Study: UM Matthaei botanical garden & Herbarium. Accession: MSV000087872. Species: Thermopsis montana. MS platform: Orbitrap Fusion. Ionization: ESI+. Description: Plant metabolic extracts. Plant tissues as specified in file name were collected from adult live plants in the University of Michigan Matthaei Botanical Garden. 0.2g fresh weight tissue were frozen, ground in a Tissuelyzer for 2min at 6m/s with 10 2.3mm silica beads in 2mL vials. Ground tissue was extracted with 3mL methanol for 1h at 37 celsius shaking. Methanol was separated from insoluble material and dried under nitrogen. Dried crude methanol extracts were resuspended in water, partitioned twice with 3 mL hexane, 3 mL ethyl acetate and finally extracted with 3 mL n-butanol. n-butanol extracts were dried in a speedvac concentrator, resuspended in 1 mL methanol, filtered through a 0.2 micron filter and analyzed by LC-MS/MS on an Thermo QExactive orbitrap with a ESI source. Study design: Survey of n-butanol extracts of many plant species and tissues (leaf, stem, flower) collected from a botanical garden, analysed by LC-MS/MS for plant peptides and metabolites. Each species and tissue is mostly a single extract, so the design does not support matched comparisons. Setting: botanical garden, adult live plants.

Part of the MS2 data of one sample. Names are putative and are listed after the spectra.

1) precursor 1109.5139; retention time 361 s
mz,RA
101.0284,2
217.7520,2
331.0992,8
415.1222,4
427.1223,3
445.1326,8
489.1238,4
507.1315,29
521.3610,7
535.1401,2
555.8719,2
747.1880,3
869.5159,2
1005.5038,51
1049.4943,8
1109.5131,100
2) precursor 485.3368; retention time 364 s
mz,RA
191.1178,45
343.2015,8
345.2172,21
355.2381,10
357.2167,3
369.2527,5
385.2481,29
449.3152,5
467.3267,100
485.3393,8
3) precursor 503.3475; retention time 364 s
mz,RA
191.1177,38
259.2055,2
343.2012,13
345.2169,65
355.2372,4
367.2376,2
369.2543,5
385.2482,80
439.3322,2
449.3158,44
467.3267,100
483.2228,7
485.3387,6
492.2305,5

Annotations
1 (1109.5139): Ion formula C53H82NaO23+; adduct and structure open. Another ion of the same compound would help confirm this.
Assigned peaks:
1109.5131 C53H82NaO23+ precursor
1049.4943 C51H78NaO21+ (C2H4O2 lost)
331.0992 C12H20NaO9+
2 (485.3368): Likely formula C29H44N2O4 ([M+H]+, ion C29H45N2O4+).
Assigned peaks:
485.3393 C29H45N2O4+ precursor
467.3267 C29H43N2O3+ (H2O lost)
449.3152 C29H41N2O2+ (2 H2O lost)
385.2481 C23H33N2O3+ (C6H12O lost)
369.2527 C23H33N2O2+ (C6H12O2 lost)
355.2381 C22H31N2O2+ (C7H14O2 lost)
345.2172 C20H29N2O3+ (C9H16O lost)
343.2015 C20H27N2O3+ (C9H18O lost)
191.1178 C11H15N2O+
3 (503.3475): Ion formula C29H47N2O5+; adduct and structure open.
Assigned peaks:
485.3387 C29H45N2O4+ (H2O lost)
467.3267 C29H43N2O3+ (2 H2O lost)
449.3158 C29H41N2O2+ (3 H2O lost)
385.2482 C23H33N2O3+ (C6H14O2 lost)
369.2543 C23H33N2O2+ (C6H14O3 lost)
345.2169 C20H29N2O3+ (C9H18O2 lost)
343.2012 C20H27N2O3+ (C9H20O2 lost)
191.1177 C11H15N2O+
